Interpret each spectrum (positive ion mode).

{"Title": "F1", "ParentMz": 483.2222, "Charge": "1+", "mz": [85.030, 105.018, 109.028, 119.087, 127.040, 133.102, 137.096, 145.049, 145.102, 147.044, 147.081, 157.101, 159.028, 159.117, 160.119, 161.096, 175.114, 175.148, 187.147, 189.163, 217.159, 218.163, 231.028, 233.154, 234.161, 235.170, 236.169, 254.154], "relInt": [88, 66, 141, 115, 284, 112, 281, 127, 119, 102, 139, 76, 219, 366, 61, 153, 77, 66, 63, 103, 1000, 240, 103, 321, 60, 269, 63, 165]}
Likely formula C24H34O10 ([M+H]+, ion C24H35O10+). Confidence 0.93. Retention time: 301 s.
Fragment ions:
m/z 235.170 C15H23O2+
m/z 233.154 C15H21O2+
m/z 217.159 C15H21O+
m/z 189.163 C14H21+
m/z 187.147 C14H19+
m/z 175.148 C13H19+
m/z 161.096 C11H13O+
m/z 159.117 C12H15+
m/z 159.028 C6H7O5+
m/z 157.101 C12H13+
m/z 147.081 C10H11O+
m/z 147.044 C9H7O2+
m/z 145.102 C11H13+
m/z 145.049 C6H9O4+
m/z 137.096 C9H13O+
m/z 133.102 C10H13+
m/z 127.040 C6H7O3+
m/z 119.087 C9H11+
m/z 109.028 C6H5O2+
m/z 105.018 C3H5O4+

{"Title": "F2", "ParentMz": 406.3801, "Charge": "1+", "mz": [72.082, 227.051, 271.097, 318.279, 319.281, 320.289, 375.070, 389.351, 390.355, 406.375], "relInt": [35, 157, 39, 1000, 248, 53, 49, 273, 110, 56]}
Likely formula C25H47N3O ([M+H]+, ion C25H48N3O+). Confidence 0.99. Retention time: 331 s.
Fragment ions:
m/z 389.351 C25H45N2O+ (NH3 lost)
m/z 318.279 C21H36NO+ (C4H12N2 lost)

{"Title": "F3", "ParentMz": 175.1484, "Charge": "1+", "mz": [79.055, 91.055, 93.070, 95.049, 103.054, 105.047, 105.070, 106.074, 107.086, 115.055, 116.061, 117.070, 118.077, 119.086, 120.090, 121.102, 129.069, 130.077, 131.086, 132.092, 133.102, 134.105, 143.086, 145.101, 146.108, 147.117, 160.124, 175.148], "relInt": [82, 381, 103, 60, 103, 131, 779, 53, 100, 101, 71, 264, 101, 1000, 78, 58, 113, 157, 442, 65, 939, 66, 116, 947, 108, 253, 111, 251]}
Ion formula C13H19+; adduct and structure open. Confidence 0.99. Retention time: 315 s.
Fragment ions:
m/z 175.148 C13H19+ precursor
m/z 160.124 C12H16+•
m/z 147.117 C11H15+ (C2H4 lost)
m/z 145.101 C11H13+ (C2H6 lost)
m/z 133.102 C10H13+ (C3H6 lost)
m/z 131.086 C10H11+ (C3H8 lost)
m/z 121.102 C9H13+ (C4H6 lost)
m/z 119.086 C9H11+ (C4H8 lost)
m/z 117.070 C9H9+ (C4H10 lost)
m/z 107.086 C8H11+ (C5H8 lost)
m/z 105.070 C8H9+ (C5H10 lost)
m/z 103.054 C8H7+ (C5H12 lost)
m/z 93.070 C7H9+ (C6H10 lost)
m/z 91.055 C7H7+ (C6H12 lost)
m/z 79.055 C6H7+ (C7H12 lost)

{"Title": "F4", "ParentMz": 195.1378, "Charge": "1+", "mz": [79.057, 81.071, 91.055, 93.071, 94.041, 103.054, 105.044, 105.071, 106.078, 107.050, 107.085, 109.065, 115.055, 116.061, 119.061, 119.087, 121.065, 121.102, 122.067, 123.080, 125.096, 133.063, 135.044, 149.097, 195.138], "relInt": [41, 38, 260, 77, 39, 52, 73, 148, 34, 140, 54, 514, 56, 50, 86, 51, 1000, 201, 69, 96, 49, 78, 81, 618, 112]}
Ion formula C12H19O2+; adduct and structure open. Confidence 1.00. Retention time: 342 s.
Fragment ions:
m/z 195.138 C12H19O2+ precursor
m/z 149.097 C10H13O+ (C2H6O lost)
m/z 125.096 C8H13O+ (C4H6O lost)
m/z 123.080 C8H11O+ (C4H8O lost)
m/z 121.065 C8H9O+ (C4H10O lost)
m/z 115.055 C9H7+ (C3H12O2 lost)
m/z 109.065 C7H9O+ (C5H10O lost)
m/z 107.085 C8H11+ (C4H8O2 lost)
m/z 107.050 C7H7O+ (C5H12O lost)
m/z 105.071 C8H9+ (C4H10O2 lost)
m/z 103.054 C8H7+ (C4H12O2 lost)
m/z 93.071 C7H9+

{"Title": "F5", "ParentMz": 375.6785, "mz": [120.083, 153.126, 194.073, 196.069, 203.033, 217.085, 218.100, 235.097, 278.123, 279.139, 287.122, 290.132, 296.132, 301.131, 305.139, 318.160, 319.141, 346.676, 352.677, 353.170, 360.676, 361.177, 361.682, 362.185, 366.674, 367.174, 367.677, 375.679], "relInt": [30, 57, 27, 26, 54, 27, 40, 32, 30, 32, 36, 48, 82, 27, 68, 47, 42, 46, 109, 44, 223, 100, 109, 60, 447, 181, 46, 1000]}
Unassigned. Retention time: 319 s.

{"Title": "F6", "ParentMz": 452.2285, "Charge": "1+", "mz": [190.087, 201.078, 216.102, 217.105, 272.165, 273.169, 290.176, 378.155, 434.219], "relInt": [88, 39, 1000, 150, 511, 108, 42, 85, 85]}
Likely formula C23H33NO8 ([M+H]+, ion C23H34NO8+). Confidence 0.91. Retention time: 275 s.
Fragment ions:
m/z 434.219 C23H32NO7+ (H2O lost)
m/z 378.155 C19H24NO7+ (C4H10O lost)
m/z 290.176 C17H24NO3+
m/z 272.165 C17H22NO2+
m/z 216.102 C13H14NO2+
m/z 190.087 C11H12NO2+

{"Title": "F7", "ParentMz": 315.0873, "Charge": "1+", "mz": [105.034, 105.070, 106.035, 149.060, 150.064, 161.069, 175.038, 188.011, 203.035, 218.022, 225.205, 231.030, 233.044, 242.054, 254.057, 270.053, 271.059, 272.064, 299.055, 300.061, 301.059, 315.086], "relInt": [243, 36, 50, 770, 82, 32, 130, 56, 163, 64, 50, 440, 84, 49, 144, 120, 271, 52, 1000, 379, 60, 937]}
Likely formula C17H14O6 ([M+H]+, ion C17H15O6+). Confidence 0.96. Retention time: 329 s.
Fragment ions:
m/z 315.086 C17H15O6+ precursor
m/z 299.055 C16H11O6+ (CH4 lost)
m/z 270.053 C15H10O5+•
m/z 254.057 C15H10O4+•
m/z 231.030 C12H7O5+ (C5H8O lost)
m/z 203.035 C11H7O4+
m/z 149.060 C9H9O2+
m/z 105.034 C7H5O+

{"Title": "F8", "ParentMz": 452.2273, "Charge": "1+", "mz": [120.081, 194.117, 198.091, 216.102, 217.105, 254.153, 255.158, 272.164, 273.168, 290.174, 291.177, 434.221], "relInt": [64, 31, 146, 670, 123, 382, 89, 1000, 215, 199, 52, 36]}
Likely formula C23H33NO8 ([M+H]+, ion C23H34NO8+). Confidence 0.94. Retention time: 312 s.
Fragment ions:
m/z 290.174 C17H24NO3+
m/z 272.164 C17H22NO2+
m/z 216.102 C13H14NO2+
m/z 198.091 C13H12NO+
m/z 120.081 C8H10N+

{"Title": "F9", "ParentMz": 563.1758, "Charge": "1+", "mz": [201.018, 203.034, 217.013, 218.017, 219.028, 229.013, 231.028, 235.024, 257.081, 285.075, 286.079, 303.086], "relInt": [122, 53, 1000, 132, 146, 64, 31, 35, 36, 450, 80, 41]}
Ion formula C27H31O13+; adduct and structure open. Likely class: Coumarins and derivatives. Confidence 0.98. Retention time: 335 s.
Fragment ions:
m/z 303.086 C16H15O6+
m/z 285.075 C16H13O5+
m/z 219.028 C11H7O5+
m/z 203.034 C11H7O4+

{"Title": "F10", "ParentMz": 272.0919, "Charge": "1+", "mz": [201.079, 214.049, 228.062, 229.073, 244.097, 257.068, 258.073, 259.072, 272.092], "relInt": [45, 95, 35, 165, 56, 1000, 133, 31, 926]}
Likely formula C15H13NO4 ([M+H]+, ion C15H14NO4+). Confidence 0.98. Retention time: 337 s.
Fragment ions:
m/z 272.092 C15H14NO4+ precursor
m/z 257.068 C14H11NO4+•
m/z 244.097 C14H14NO3+ (CO lost)
m/z 229.073 C13H11NO3+•

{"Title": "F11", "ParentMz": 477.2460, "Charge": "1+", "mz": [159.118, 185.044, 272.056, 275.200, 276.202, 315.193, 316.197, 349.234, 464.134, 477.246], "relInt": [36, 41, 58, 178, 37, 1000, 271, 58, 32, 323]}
Likely formula C24H38O8 ([M+Na]+, ion C24H38NaO8+). Confidence 0.94. Retention time: 339 s.
Fragment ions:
m/z 477.246 C24H38NaO8+ precursor
m/z 349.234 C19H34NaO4+
m/z 315.193 C18H28NaO3+
m/z 275.200 C18H27O2+
m/z 185.044 C8H9O5+

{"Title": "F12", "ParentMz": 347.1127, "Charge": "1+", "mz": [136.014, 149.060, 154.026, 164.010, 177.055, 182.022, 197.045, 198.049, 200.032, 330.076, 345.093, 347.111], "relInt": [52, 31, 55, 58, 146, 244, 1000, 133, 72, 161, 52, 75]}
Likely formula C18H18O7 ([M+H]+, ion C18H19O7+). Confidence 0.98. Retention time: 329 s.
Fragment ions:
m/z 347.111 C18H19O7+ precursor
m/z 197.045 C9H9O5+
m/z 182.022 C8H6O5+•
m/z 177.055 C10H9O3+
Ranked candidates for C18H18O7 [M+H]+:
COc1cc(C2CC(=O)c3c(cc(OC)c(OC)c3O)O2)ccc1O (in silico), p=0.13
3',5-Dihydroxy-4',6,7-trimethoxyflavanone, COc1ccc(C2CC(=O)c3c(cc(OC)c(OC)c3O)O2)cc1O, p=0.07
Agestricin D, COc1cc(C2CC(=O)c3c(cc(OC)c(O)c3OC)O2)ccc1O, p=0.05
not listed, p=0.75

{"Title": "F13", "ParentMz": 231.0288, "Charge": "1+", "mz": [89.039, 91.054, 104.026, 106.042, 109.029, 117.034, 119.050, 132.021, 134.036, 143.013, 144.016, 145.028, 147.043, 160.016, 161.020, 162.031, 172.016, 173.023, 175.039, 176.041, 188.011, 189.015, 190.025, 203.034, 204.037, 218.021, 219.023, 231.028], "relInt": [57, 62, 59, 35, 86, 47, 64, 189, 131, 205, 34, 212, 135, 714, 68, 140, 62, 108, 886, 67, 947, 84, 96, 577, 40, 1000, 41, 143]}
Ion formula C12H7O5+; adduct and structure open. Confidence 0.95. Retention time: 280 s.
Fragment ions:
m/z 231.028 C12H7O5+ precursor
m/z 218.021 C11H6O5+•
m/z 203.034 C11H7O4+ (CO lost)
m/z 175.039 C10H7O3+ (C2O2 lost)
m/z 162.031 C9H6O3+•
m/z 145.028 C9H5O2+ (C3H2O3 lost)
m/z 117.034 C8H5O+

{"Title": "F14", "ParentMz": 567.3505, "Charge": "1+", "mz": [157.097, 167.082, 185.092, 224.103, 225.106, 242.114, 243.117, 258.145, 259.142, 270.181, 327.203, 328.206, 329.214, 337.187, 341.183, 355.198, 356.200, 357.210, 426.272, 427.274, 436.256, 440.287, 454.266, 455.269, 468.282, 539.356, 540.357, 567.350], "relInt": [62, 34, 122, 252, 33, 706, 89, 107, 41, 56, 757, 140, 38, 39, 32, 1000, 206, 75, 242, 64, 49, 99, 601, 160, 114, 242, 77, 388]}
Likely formula C27H46N6O7 ([M+H]+, ion C27H47N6O7+). Likely class: Carboxylic acids and derivatives. Confidence 1.00. Retention time: 281 s.
Fragment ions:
m/z 567.350 C27H47N6O7+ precursor
m/z 539.356 C26H47N6O6+ (CO lost)
m/z 468.282 C22H38N5O6+ (C5H9NO lost)
m/z 454.266 C21H36N5O6+
m/z 440.287 C21H38N5O5+
m/z 436.256 C21H34N5O5+
m/z 426.272 C20H36N5O5+
m/z 357.210 C11H29N6O7+
m/z 355.198 C16H27N4O5+
m/z 327.203 C15H27N4O4+
m/z 270.181 C13H24N3O3+
m/z 258.145 C11H20N3O4+
m/z 242.114 C10H16N3O4+
m/z 224.103 C10H14N3O3+
m/z 185.092 C8H13N2O3+
m/z 157.097 C7H13N2O2+
Ranked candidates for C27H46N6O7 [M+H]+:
Cyclo(glycylleucylvalylleucylprolylseryl), CC(C)CC1N=C(O)C(C(C)C)N=C(O)C(CC(C)C)N=C(O)CN=C(O)C(CO)N=C(O)C2CCCN2C1=O, p=0.09
CCC(C)C1NC(=O)CNC(=O)C(CO)NC(=O)C2CCCN2C(=O)C(C(C)CC)NC(=O)C(C(C)C)NC1=O (in silico), p=0.06
not listed, p=0.85

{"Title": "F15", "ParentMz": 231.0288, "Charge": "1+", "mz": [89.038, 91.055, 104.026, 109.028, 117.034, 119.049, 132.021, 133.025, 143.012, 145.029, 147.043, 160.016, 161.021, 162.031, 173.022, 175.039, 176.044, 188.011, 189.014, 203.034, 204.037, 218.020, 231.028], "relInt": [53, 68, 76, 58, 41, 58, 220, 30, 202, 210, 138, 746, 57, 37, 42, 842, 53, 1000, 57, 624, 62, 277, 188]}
Ion formula C12H7O5+; adduct and structure open. Confidence 0.95. Retention time: 325 s.
Fragment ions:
m/z 231.028 C12H7O5+ precursor
m/z 203.034 C11H7O4+ (CO lost)
m/z 175.039 C10H7O3+ (C2O2 lost)
m/z 147.043 C9H7O2+ (C3O3 lost)
m/z 145.029 C9H5O2+ (C3H2O3 lost)
m/z 117.034 C8H5O+

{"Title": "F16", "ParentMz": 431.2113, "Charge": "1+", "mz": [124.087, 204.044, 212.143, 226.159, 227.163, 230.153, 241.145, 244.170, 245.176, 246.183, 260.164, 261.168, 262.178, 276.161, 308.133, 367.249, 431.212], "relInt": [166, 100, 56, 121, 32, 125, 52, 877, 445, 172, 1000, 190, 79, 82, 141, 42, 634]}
Likely formula C22H30N4O3S ([M+H]+, ion C22H31N4O3S+). Confidence 0.93. Retention time: 314 s.
Fragment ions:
m/z 431.212 C22H31N4O3S+ precursor
m/z 367.249 C22H31N4O+ (O2S lost)
m/z 308.133 C16H22NO3S+
m/z 276.161 C16H22NO3+
m/z 260.164 C16H22NO2+
m/z 245.176 C14H21N4+
m/z 244.170 C16H22NO+
m/z 241.145 C14H17N4+
m/z 230.153 C15H20NO+
m/z 226.159 C16H20N+
m/z 124.087 C6H10N3+

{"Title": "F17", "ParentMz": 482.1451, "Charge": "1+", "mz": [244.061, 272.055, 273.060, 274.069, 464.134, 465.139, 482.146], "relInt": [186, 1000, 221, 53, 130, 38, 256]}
Ion formula C25H24NO9+; adduct and structure open. Likely class: Benzodioxanes. Confidence 0.98. Retention time: 342 s.
Fragment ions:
m/z 482.146 C25H24NO9+ precursor
m/z 464.134 C25H22NO8+ (H2O lost)
m/z 272.055 C14H10NO5+
m/z 244.061 C13H10NO4+

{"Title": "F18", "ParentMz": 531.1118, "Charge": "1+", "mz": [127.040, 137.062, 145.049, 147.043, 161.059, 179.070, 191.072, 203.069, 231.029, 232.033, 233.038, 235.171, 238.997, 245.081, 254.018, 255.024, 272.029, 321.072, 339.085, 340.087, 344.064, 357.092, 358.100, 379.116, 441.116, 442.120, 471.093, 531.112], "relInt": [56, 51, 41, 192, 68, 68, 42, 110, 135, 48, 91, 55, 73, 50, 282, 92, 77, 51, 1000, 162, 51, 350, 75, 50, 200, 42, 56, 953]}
Ion formula C23H24NaO13+; adduct and structure open. Confidence 0.91. Retention time: 277 s.
Fragment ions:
m/z 531.112 C23H24NaO13+ precursor
m/z 471.093 C23H19O11+ (H5NaO2 lost)
m/z 441.116 C21H22NaO9+ (C2H2O4 lost)
m/z 379.116 C20H20NaO6+
m/z 339.085 C17H16NaO6+
m/z 254.018 C12H7NaO5+•
m/z 245.081 C14H13O4+
m/z 231.029 C12H7O5+
m/z 179.070 C10H11O3+
m/z 161.059 C10H9O2+
m/z 147.043 C9H7O2+
m/z 145.049 C6H9O4+
m/z 127.040 C6H7O3+

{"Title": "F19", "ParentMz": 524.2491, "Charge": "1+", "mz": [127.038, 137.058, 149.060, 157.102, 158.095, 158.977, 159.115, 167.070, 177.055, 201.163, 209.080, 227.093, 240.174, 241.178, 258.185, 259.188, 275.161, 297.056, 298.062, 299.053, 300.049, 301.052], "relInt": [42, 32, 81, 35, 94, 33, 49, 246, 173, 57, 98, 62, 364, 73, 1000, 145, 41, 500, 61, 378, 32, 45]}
Ion formula C26H38NO10+; adduct and structure open. Another ion of the same compound would help confirm this. Confidence 0.97. Retention time: 300 s.
Fragment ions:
m/z 258.185 C17H24NO+
m/z 240.174 C17H22N+
m/z 177.055 C10H9O3+
m/z 167.070 C9H11O3+
m/z 149.060 C9H9O2+

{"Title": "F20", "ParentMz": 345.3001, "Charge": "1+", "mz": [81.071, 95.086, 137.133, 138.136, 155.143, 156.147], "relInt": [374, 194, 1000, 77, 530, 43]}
Ion formula C20H41O4+; adduct and structure open. Confidence 1.00. Retention time: 291 s.
Fragment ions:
m/z 155.143 C10H19O+
m/z 137.133 C10H17+
m/z 95.086 C7H11+

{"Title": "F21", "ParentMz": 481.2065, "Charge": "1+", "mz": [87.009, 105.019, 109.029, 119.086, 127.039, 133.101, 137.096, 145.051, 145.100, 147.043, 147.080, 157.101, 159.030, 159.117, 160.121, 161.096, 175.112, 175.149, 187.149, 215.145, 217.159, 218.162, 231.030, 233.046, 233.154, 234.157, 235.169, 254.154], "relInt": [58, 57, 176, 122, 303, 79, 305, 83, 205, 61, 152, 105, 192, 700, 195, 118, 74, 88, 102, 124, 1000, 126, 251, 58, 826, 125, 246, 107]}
Ion formula C24H33O10+; adduct and structure open. Confidence 0.98. Retention time: 300 s.
Fragment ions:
m/z 235.169 C15H23O2+
m/z 233.154 C15H21O2+
m/z 217.159 C15H21O+
m/z 187.149 C14H19+
m/z 175.149 C13H19+
m/z 175.112 C12H15O+
m/z 161.096 C11H13O+
m/z 159.117 C12H15+
m/z 159.030 C6H7O5+
m/z 157.101 C12H13+
m/z 147.080 C10H11O+
m/z 145.100 C11H13+
m/z 145.051 C6H9O4+
m/z 137.096 C9H13O+
m/z 133.101 C10H13+
m/z 127.039 C6H7O3+
m/z 119.086 C9H11+
m/z 109.029 C6H5O2+
m/z 87.009 C3H3O3+

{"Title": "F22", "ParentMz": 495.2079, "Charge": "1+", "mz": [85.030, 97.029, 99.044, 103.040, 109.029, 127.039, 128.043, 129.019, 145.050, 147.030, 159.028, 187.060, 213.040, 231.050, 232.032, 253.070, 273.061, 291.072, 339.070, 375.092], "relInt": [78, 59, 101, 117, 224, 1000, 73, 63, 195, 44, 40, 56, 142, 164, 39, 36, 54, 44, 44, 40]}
Likely formula C21H34O13 ([M+H]+, ion C21H35O13+). Confidence 0.98. Retention time: 277 s.
Fragment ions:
m/z 291.072 C11H15O9+
m/z 273.061 C11H13O8+
m/z 231.050 C9H11O7+
m/z 213.040 C9H9O6+
m/z 187.060 C8H11O5+
m/z 147.030 C5H7O5+
m/z 145.050 C6H9O4+
m/z 129.019 C5H5O4+
m/z 127.039 C6H7O3+
m/z 109.029 C6H5O2+
m/z 103.040 C4H7O3+
m/z 99.044 C5H7O2+
m/z 97.029 C5H5O2+

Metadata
Source given for the study: food metagenome
Mass spectrometer: maXis
Study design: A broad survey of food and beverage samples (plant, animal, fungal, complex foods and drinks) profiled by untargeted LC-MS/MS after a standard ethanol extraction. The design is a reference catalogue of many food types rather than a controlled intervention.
Extract: ethanol-water (19:1)
Method: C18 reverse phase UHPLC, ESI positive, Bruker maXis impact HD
Food category: food_source_plant
Setting: solid material, frozen
Material: Lemon_peel
Dataset: GFOP - Food - Beverage - Data set 1
Accession: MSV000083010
